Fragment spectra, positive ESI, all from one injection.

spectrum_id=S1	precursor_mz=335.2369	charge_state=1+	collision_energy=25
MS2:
95.086 / 57 [C7H11+]
183.116 / 67 [C14H15+]
202.078 / 59
209.132 / 750 [C16H17+]
210.136 / 91
223.148 / 79 [C17H19+]
225.164 / 52 [C17H21+]
227.143 / 624 [C16H19O+]
228.146 / 80
235.148 / 104 [C18H19+]
253.158 / 173 [C18H21O+ loss of C6H10]
261.163 / 51 [C20H21+ loss of C4H10O]
263.179 / 70 [C20H23+ loss of C4H8O]
279.175 / 45 [C20H23O+ loss of C4H8]
291.210 / 67 [C22H27+ loss of C2H4O]
317.226 / 638 [C24H29+ loss of H2O]
318.229 / 109
335.237 / 1000 [C24H31O+ precursor]
END
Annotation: Best ion formula, uncertain: C24H31O+. Possibly formed in the source. Estimated probability 0.85. It comes off at 16.8 min.

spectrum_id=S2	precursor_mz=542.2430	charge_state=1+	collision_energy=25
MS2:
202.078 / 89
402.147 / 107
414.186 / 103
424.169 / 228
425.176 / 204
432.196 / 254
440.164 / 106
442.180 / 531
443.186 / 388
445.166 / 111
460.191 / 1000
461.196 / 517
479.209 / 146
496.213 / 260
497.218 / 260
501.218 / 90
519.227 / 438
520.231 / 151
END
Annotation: No confident match or formula. It comes off at 16.8 min.

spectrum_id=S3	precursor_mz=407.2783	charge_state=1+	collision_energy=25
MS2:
197.132 / 40 [C15H17+]
213.164 / 79 [C16H21+]
231.174 / 41 [C16H23O+]
243.138 / 245
245.153 / 57 [C16H21O2+]
271.169 / 61
307.242 / 274 [C23H31+]
308.245 / 45
325.252 / 53 [C23H33O+ loss of CH6O4]
335.237 / 209 [C24H31O+ loss of H8O4]
336.240 / 38
353.247 / 1000 [C24H33O2+ loss of 3 H2O]
354.251 / 167
371.258 / 352 [C24H35O3+ loss of 2 H2O]
372.261 / 64
389.268 / 371 [C24H37O4+ loss of H2O]
390.272 / 64
407.279 / 113 [C24H39O5+ precursor]
END
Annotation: Tentative: 3-alpha-7-beta-12-keto (C24H38O5, [M+H]+), CC(CCC(=O)O)C1CCC2C3C(O)CC4CC(O)CCC4(C)C3CC(=O)C12C, or a close isomer. It comes off at 16.8 min.

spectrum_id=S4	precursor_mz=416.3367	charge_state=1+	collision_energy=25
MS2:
85.028 / 343 [C4H5O2+]
103.039 / 19 [C4H7O3+]
105.009 / 17
109.101 / 16 [C8H13+]
128.123 / 16
135.116 / 15 [C10H15+]
144.102 / 24 [C7H14NO2+]
145.049 / 60 [C6H9O4+]
159.117 / 22 [C12H15+]
202.078 / 34
255.210 / 21
273.221 / 26
339.253 / 21 [C20H35O4+ loss of C3H11NO]
357.264 / 18 [C20H37O5+ loss of C3H9N]
374.277 / 14
381.315 / 57
399.326 / 95
416.337 / 1000 [C23H46NO5+ precursor]
END
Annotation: Lipid: CAR 16:0;O (C23H45NO5, [M+H]+). It comes off at 16.9 min.

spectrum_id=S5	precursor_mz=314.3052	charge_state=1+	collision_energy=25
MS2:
76.009 / 27
81.070 / 31
91.054 / 88 [C7H7+]
95.086 / 43 [C7H11+]
97.101 / 31
144.160 / 26
150.936 / 38
202.078 / 67
222.856 / 27
255.113 / 80
255.232 / 26
266.284 / 137 [C18H36N+ loss of CH4O2]
278.284 / 74 [C19H36N+ loss of 2 H2O]
282.815 / 37
289.077 / 29
296.295 / 1000 [C19H38NO+ loss of H2O]
297.298 / 176
314.303 / 30 [C19H40NO2+ precursor]
END
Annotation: C19H40NO2+; most likely C19H39NO2 as [M+H]+. No structure assigned. Estimated probability 0.96. It comes off at 16.9 min.

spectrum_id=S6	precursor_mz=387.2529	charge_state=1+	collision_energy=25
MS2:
84.081 / 126
101.059 / 228 [C5H9O2+]
111.044 / 291 [C6H7O2+]
129.055 / 513 [C6H9O3+]
129.102 / 121
145.049 / 110 [C6H9O4+]
147.065 / 446 [C6H11O4+]
202.078 / 158
209.132 / 121 [C16H17+]
243.138 / 555 [C16H19O2+]
244.141 / 110
259.190 / 145 [C14H27O4+]
323.237 / 161 [C23H31O+ loss of CH2O2 + H2O]
333.221 / 161 [C24H29O+ loss of 3 H2O]
351.232 / 670 [C24H31O2+ loss of 2 H2O]
369.243 / 1000 [C24H33O3+ loss of H2O]
370.246 / 177
387.253 / 276 [C24H35O4+ precursor]
END
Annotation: Level 4: C24H35O4+. It comes off at 17.0 min.

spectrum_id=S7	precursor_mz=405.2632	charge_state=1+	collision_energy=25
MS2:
197.132 / 39 [C15H17+]
209.132 / 52
223.149 / 35
227.143 / 43
229.159 / 83
243.138 / 379 [C16H19O2+]
269.153 / 48
305.226 / 82 [C23H29+]
323.237 / 206 [C23H31O+ loss of CH6O4]
324.240 / 34
333.221 / 109 [C24H29O+ loss of H8O4]
351.232 / 417 [C24H31O2+ loss of 3 H2O]
352.235 / 59
369.242 / 1000 [C24H33O3+ loss of 2 H2O]
370.246 / 193
387.253 / 390 [C24H35O4+ loss of H2O]
388.256 / 77
405.263 / 54 [C24H37O5+ precursor]
END
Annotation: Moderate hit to 3a-7,12-diketo-cholanic-acid, CC(CCC(=O)O)C1CCC2C3C(=O)CC4CC(O)CCC4(C)C3CC(=O)C12C; C24H36O5 as [M+H]+. The formula is firmer than the structure. Belongs to Lipids and lipid-like molecules / Steroids and steroid derivatives. It comes off at 17.0 min.

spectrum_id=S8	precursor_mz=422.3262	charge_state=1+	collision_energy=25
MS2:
67.054 / 40 [C5H7+]
81.070 / 59 [C6H9+]
85.028 / 343 [C4H5O2+]
95.086 / 98 [C7H11+]
109.101 / 77 [C8H13+]
123.117 / 35 [C9H15+]
144.102 / 58 [C7H14NO2+]
168.094 / 35 [C13H12+•]
202.078 / 79
236.856 / 33
243.138 / 40
351.231 / 39
365.708 / 39
369.243 / 142
370.247 / 56
387.254 / 80
405.264 / 72
422.327 / 1000 [C25H44NO4+ precursor]
END
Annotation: Composition C25H44NO4+; not identified further. Estimated probability 0.98. It comes off at 17.0 min.

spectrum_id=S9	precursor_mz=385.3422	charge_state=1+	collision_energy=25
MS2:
84.081 / 393 [C5H10N+]
85.029 / 94
95.085 / 21 [C7H11+]
101.992 / 14
109.101 / 22 [C8H13+]
112.075 / 14 [C6H10NO+]
127.112 / 22
129.055 / 19
129.102 / 514 [C6H13N2O+]
130.086 / 276 [C6H12NO2+]
147.066 / 13
147.113 / 257 [C6H15N2O2+]
202.078 / 29
327.253 / 24
349.322 / 25 [C22H41N2O+ loss of 2 H2O]
367.332 / 42 [C22H43N2O2+ loss of H2O]
368.315 / 16 [C22H42NO3+ loss of NH3]
385.342 / 1000 [C22H45N2O3+ precursor]
END
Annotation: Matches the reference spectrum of Lys-C16:0. Formula C22H44N2O3, ion [M+H]+, structure CCCCCCCCCCCCCCCC(=O)NC(CCCCN)C(=O)O. Alternative with the same formula: CCCCCCCCCCCCCCCC(=O)NCCCCC(N)C(=O)O. It comes off at 17.1 min.

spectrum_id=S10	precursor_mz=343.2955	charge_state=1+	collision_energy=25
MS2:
179.081 / 11
183.174 / 17
197.092 / 11
202.078 / 14
240.232 / 1000 [C15H30NO+]
241.236 / 105
298.155 / 12
343.295 / 31 [C19H39N2O3+ precursor]
END
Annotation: Composition C19H39N2O3+; not identified further. Estimated probability 1.00. It comes off at 17.1 min.

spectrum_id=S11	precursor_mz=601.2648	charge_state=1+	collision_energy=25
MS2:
202.078 / 23
243.112 / 19
271.144 / 10
285.123 / 89 [C16H17N2O3+]
286.126 / 16
299.139 / 1000 [C17H19N2O3+]
299.160 / 12
300.143 / 176
301.118 / 30
301.154 / 69 [C17H21N2O3+]
303.134 / 209 [C16H19N2O4+]
304.137 / 28
601.264 / 37 [C33H37N4O7+ precursor]
END
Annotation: Composition C33H37N4O7+; not identified further. Class: Tetrapyrroles and derivatives. Estimated probability 0.95. It comes off at 17.2 min.

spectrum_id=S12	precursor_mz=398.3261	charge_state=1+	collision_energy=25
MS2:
71.086 / 8
81.070 / 6
85.029 / 449 [C4H5O2+]
86.032 / 11
121.101 / 10
129.055 / 7
135.117 / 8
144.102 / 21 [C7H14NO2+]
149.132 / 7
219.211 / 12
237.221 / 20 [C16H29O+]
269.175 / 10
283.191 / 7
339.253 / 52 [C20H35O4+ loss of C3H9N]
340.256 / 8
379.314 / 9
380.316 / 8
398.326 / 1000 [C23H44NO4+ precursor]
END
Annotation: C23H44NO4+; most likely C23H44NO4 as [M]+. No structure assigned. Class: Fatty Acyls. Estimated probability 0.99. It comes off at 17.2 min.

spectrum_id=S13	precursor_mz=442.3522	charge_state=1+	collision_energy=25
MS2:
69.070 / 10 [C5H9+]
85.029 / 217 [C4H5O2+]
95.085 / 11 [C7H11+]
97.101 / 12 [C7H13+]
144.102 / 13 [C7H14NO2+]
145.050 / 39 [C6H9O4+]
147.135 / 9
150.935 / 12
202.078 / 22
218.873 / 10
292.332 / 9
442.352 / 1000 [C25H48NO5+ precursor]
END
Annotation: Level 3: CAR 18:1;O | C25H47NO5 | [M+H]+. It comes off at 17.3 min.

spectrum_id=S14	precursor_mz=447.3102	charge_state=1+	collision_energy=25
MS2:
145.101 / 62 [C11H13+]
149.023 / 39
159.117 / 38
199.148 / 23
202.078 / 26
213.164 / 41 [C16H21+]
227.179 / 45 [C17H23+]
241.195 / 37
255.211 / 48 [C19H27+]
273.185 / 25
321.205 / 23
351.232 / 26
369.242 / 45 [C24H33O3+ loss of C3H10O2]
370.246 / 31
383.294 / 34
429.300 / 1000 [C27H41O4+ loss of H2O]
430.303 / 182
447.310 / 230 [C27H43O5+ precursor]
END
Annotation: C27H43O5+; most likely C27H46O7 as [M+H-2H2O]+. No structure assigned. Class: Steroids and steroid derivatives. Estimated probability 0.81. It comes off at 17.3 min.

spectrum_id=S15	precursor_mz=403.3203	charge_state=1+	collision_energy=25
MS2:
95.086 / 52 [C7H11+]
129.091 / 129 [C7H13O2+]
135.117 / 51 [C10H15+]
145.101 / 83 [C11H13+]
159.117 / 65 [C12H15+]
213.164 / 60 [C16H21+]
215.179 / 63 [C16H23+]
227.179 / 82 [C17H23+]
239.179 / 66
241.195 / 58 [C18H25+]
253.195 / 142
255.211 / 59 [C19H27+]
323.273 / 70 [C24H35+ loss of C2H8O3]
349.289 / 142 [C26H37+ loss of 3 H2O]
367.299 / 172 [C26H39O+ loss of 2 H2O]
385.310 / 1000 [C26H41O2+ loss of H2O]
386.313 / 200
403.321 / 309 [C26H43O3+ precursor]
END
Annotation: Composition C26H43O3+; not identified further. Class: Steroids and steroid derivatives. Estimated probability 1.00. It comes off at 17.3 min.

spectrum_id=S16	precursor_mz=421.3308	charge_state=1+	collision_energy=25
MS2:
95.086 / 44 [C7H11+]
129.091 / 111 [C7H13O2+]
135.117 / 44 [C10H15+]
159.117 / 52 [C12H15+]
161.132 / 40 [C12H17+]
213.164 / 68 [C16H21+]
215.180 / 49 [C16H23+]
227.179 / 68 [C17H23+]
241.195 / 47
253.195 / 80
255.211 / 40
323.273 / 67 [C24H35+ loss of C2H10O4]
349.289 / 133 [C26H37+ loss of H8O4]
367.300 / 180 [C26H39O+ loss of 3 H2O]
385.310 / 1000 [C26H41O2+ loss of 2 H2O]
386.314 / 172
403.320 / 199 [C26H43O3+ loss of H2O]
421.331 / 40 [C26H45O4+ precursor]
END
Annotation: Composition C26H45O4+; not identified further. Estimated probability 1.00. It comes off at 17.3 min.

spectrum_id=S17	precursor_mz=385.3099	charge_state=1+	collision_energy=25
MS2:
95.086 / 62 [C7H11+]
107.086 / 49 [C8H11+]
109.101 / 50 [C8H13+]
129.091 / 118 [C7H13O2+]
135.117 / 60 [C10H15+]
145.101 / 57 [C11H13+]
147.117 / 66 [C11H15+]
159.117 / 62 [C12H15+]
161.132 / 85 [C12H17+]
213.164 / 75 [C16H21+]
215.179 / 61 [C16H23+]
227.179 / 76 [C17H23+]
241.195 / 53 [C18H25+]
253.195 / 86 [C19H25+]
323.273 / 69 [C24H35+ loss of C2H6O2]
349.289 / 144 [C26H37+ loss of 2 H2O]
367.299 / 141 [C26H39O+ loss of H2O]
385.310 / 1000 [C26H41O2+ precursor]
END
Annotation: Composition C26H41O2+; not identified further. Class: Steroids and steroid derivatives. Estimated probability 0.99. It comes off at 17.3 min.

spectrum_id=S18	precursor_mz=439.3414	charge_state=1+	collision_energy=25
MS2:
95.086 / 45 [C7H11+]
111.081 / 46 [C7H11O+]
129.091 / 176 [C7H13O2+]
159.117 / 50 [C12H15+]
202.078 / 45
213.164 / 54 [C16H21+]
215.180 / 39
227.179 / 64 [C17H23+]
239.178 / 41 [C18H23+]
253.195 / 99
255.211 / 48
323.273 / 86 [C24H35+]
349.289 / 147 [C26H37+ loss of H10O5]
367.299 / 182 [C26H39O+ loss of H8O4]
385.310 / 1000 [C26H41O2+ loss of 3 H2O]
386.313 / 239
403.321 / 271 [C26H43O3+ loss of 2 H2O]
404.324 / 43
END
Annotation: C26H47O5+; most likely C26H46O5 as [M+H]+. No structure assigned. Class: Steroids and steroid derivatives. Estimated probability 0.96. It comes off at 17.3 min.
Structure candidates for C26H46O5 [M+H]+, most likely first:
- 17% CC(O)C(O)CCC(C)C1CCC2C3C(O)CC4CC(O)CCC4(C)C3CC(O)C12C
- 4% CC(CCC(O)CCO)C1CCC2C3C(O)CC4CC(O)CCC4(C)C3CC(O)C12C
- 79% other

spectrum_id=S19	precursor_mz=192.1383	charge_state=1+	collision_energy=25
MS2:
57.070 / 80 [C4H9+]
59.049 / 299 [C3H7O+]
60.053 / 23
63.912 / 22
91.055 / 24
100.076 / 41 [C5H10NO+ loss of C7H8]
108.904 / 117
109.065 / 60 [C7H9O+ loss of C5H9N]
119.049 / 1000 [C8H7O+ loss of C4H11N]
149.931 / 66
152.016 / 30
169.052 / 20
175.174 / 20
192.138 / 688 [C12H18NO+ precursor]
END
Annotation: Composition C12H18NO+; not identified further. Class: Benzene and substituted derivatives. Estimated probability 1.00. It comes off at 17.4 min.

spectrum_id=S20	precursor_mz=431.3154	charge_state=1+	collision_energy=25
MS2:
89.060 / 75
95.086 / 97 [C7H11+]
145.101 / 95 [C11H13+]
147.117 / 89 [C11H15+]
159.117 / 102 [C12H15+]
173.133 / 97 [C13H17+]
202.078 / 151
255.211 / 83 [C19H27+]
305.211 / 192 [C19H29O3+]
355.263 / 91 [C24H35O2+ loss of C3H8O2]
373.274 / 118 [C24H37O3+ loss of C3H6O]
385.310 / 77 [C26H41O2+ loss of CH2O2]
395.294 / 115 [C27H39O2+ loss of 2 H2O]
412.242 / 73
413.306 / 539 [C27H41O3+ loss of H2O]
414.305 / 171
415.253 / 81
431.316 / 1000 [C27H43O4+ precursor]
END
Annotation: Composition C27H43O4+; not identified further. Estimated probability 0.98. It comes off at 17.4 min.
Structure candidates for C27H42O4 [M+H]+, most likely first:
- 6% CC1=C(CCC(C)CO)OC2CC3C4CCC5CC(O)CCC5(C)C4CC(=O)C3(C)C12
- 5% 3beta-hydroxycholest-5-en-7-one-26-oate, CC(CCCC(C)C1CCC2C3C(=O)C=C4CC(O)CCC4(C)C3CCC12C)C(=O)O
- 89% other

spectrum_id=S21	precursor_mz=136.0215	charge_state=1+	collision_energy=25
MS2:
91.054 / 6
94.065 / 9
95.049 / 14
109.011 / 49 [C6H5S+ loss of HCN]
136.021 / 1000 [C7H6NS+ precursor]
END
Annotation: Composition C7H6NS+; not identified further. Estimated probability 0.97. It comes off at 17.5 min.

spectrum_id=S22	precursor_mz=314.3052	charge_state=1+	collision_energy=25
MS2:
60.044 / 22
82.887 / 22
83.086 / 27
91.054 / 66
95.086 / 39
109.101 / 23
123.117 / 23
153.111 / 23
178.036 / 21
202.078 / 61
245.305 / 21
254.285 / 22
268.300 / 58 [C18H38N+ loss of CH2O2]
284.295 / 247 [C18H38NO+ loss of CH2O]
285.298 / 26
296.295 / 232 [C19H38NO+ loss of H2O]
297.299 / 40
314.305 / 1000 [C19H40NO2+ precursor]
END
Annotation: [M+H]+ of C19H39NO2. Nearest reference: SPB 19:1;O2; the fit is partial. The places of the oxygens and of any double bond are not determined. It comes off at 17.5 min.

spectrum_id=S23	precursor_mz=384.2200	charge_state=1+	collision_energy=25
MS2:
81.070 / 175 [C6H9+]
95.086 / 132 [C7H11+]
105.070 / 414 [C8H9+]
119.085 / 251 [C9H11+]
122.027 / 580 [C3H8NO2S+]
123.117 / 164 [C9H15+]
127.112 / 210 [C8H15O+]
133.101 / 286 [C10H13+]
147.080 / 173 [C10H11O+]
147.116 / 289 [C11H15+]
161.132 / 148 [C12H17+]
189.164 / 1000 [C14H21+]
202.078 / 227
203.180 / 303 [C15H23+]
213.164 / 142 [C16H21+]
231.174 / 350 [C16H23O+]
263.200 / 174 [C17H27O2+]
384.220 / 288 [C20H34NO4S+ precursor]
END
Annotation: Best ion formula, uncertain: C20H34NO4S+. Estimated probability 0.78. It comes off at 17.6 min.

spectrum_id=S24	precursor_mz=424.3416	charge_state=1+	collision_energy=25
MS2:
69.070 / 22 [C5H9+]
81.070 / 9
83.086 / 20 [C6H11+]
85.029 / 364 [C4H5O2+]
86.032 / 10
95.086 / 12
97.101 / 19 [C7H13+]
107.086 / 5
109.101 / 8
111.117 / 7
133.101 / 7
144.102 / 22 [C7H14NO2+]
147.117 / 6
175.148 / 7
245.226 / 9
263.237 / 10
371.258 / 13
424.342 / 1000 [C25H46NO4+ precursor]
END
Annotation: Composition C25H46NO4+; not identified further. Class: Fatty Acyls. Estimated probability 1.00. It comes off at 17.6 min.

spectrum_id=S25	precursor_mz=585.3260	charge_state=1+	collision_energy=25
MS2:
141.018 / 155 [C6H5O4+]
150.936 / 33
159.029 / 28
159.117 / 44 [C12H15+]
202.078 / 39
213.164 / 21 [C16H21+]
319.241 / 35 [C24H31+]
337.253 / 162
338.256 / 42
343.263 / 63
355.263 / 1000 [C24H35O2+]
355.290 / 21
356.267 / 217
373.274 / 472 [C24H37O3+]
374.277 / 122
391.285 / 48
448.878 / 17
531.294 / 48 [C30H43O8+ loss of 3 H2O]
END
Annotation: [M+H]+ of C30H48O11. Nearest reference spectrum Cholic acid glucuronide, CC(CCC(=O)O)C1CCC2C3C(O)CC4CC(OC5OC(C(=O)O)C(O)C(O)C5O)CCC4(C)C3CC(O)C12C; the fit is partial, so an isomer is as likely. It comes off at 17.6 min.

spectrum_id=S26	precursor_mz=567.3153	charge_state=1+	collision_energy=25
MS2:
123.908 / 40
141.018 / 192 [C6H5O4+]
150.915 / 53
150.928 / 42
150.935 / 71
155.834 / 45
159.029 / 61 [C6H7O5+]
159.117 / 50 [C12H15+]
163.213 / 44
202.078 / 100
228.199 / 44
337.252 / 114 [C24H33O+]
343.263 / 45 [C23H35O2+]
355.264 / 1000 [C24H35O2+]
356.267 / 237
373.274 / 460 [C24H37O3+]
374.278 / 164
426.873 / 40
END
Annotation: Composition C30H47O10+; not identified further. Estimated probability 0.98. It comes off at 17.6 min.

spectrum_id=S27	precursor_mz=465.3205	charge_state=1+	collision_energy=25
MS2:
153.059 / 57
171.136 / 55
182.047 / 61
202.078 / 146
227.179 / 85 [C17H23+]
233.211 / 57 [C13H29O3+]
253.196 / 89 [C19H25+]
270.255 / 61
273.306 / 70
307.240 / 54
370.725 / 55
378.254 / 57
393.279 / 322 [C27H37O2+ loss of H8O4]
411.290 / 1000 [C27H39O3+ loss of 3 H2O]
412.293 / 191
429.300 / 604 [C27H41O4+ loss of 2 H2O]
430.303 / 173
END
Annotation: Composition C27H45O6+; not identified further. Class: Steroids and steroid derivatives. Estimated probability 0.94. It comes off at 17.6 min.

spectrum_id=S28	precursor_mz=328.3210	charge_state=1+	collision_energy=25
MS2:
83.086 / 29
95.086 / 32
98.984 / 226
109.101 / 32
109.879 / 25
129.054 / 16
135.941 / 17
137.932 / 21
174.992 / 61
176.989 / 28
202.078 / 45
212.131 / 20
280.300 / 125 [C19H38N+ loss of CH4O2]
284.947 / 20
292.300 / 93 [C20H38N+ loss of 2 H2O]
310.310 / 1000 [C20H40NO+ loss of H2O]
311.313 / 168
328.321 / 26 [C20H42NO2+ precursor]
END
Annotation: Composition C20H42NO2+; not identified further. Estimated probability 0.99. It comes off at 17.6 min.
Structure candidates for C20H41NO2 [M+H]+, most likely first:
- 28% N,N-Dimethylsphingosine, CCCCCCCCCCCCCC=CC(O)C(CO)N(C)C
- 4% NAE 18:0, CCCCCCCCCCCCCCCCCC(=O)NCCO
- 68% other

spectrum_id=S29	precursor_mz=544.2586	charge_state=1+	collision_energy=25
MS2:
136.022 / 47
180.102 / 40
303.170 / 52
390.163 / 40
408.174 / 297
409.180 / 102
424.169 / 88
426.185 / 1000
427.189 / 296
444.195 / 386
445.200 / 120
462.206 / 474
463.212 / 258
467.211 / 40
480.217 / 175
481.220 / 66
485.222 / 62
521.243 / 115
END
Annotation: No confident match or formula. It comes off at 17.7 min.

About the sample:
Organism: Homo sapiens
MS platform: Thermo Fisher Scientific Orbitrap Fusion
Material: infant stool
Extract: methanol
Clinical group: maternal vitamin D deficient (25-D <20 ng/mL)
Sample: sample source: Infant Stool MS Ionization; vitamin d status: Low; chromatography: Reversed phase; Phenomenex Luna C18 (100 mm x 1 mm, 3-micron, 100 angstrom Pore)
Data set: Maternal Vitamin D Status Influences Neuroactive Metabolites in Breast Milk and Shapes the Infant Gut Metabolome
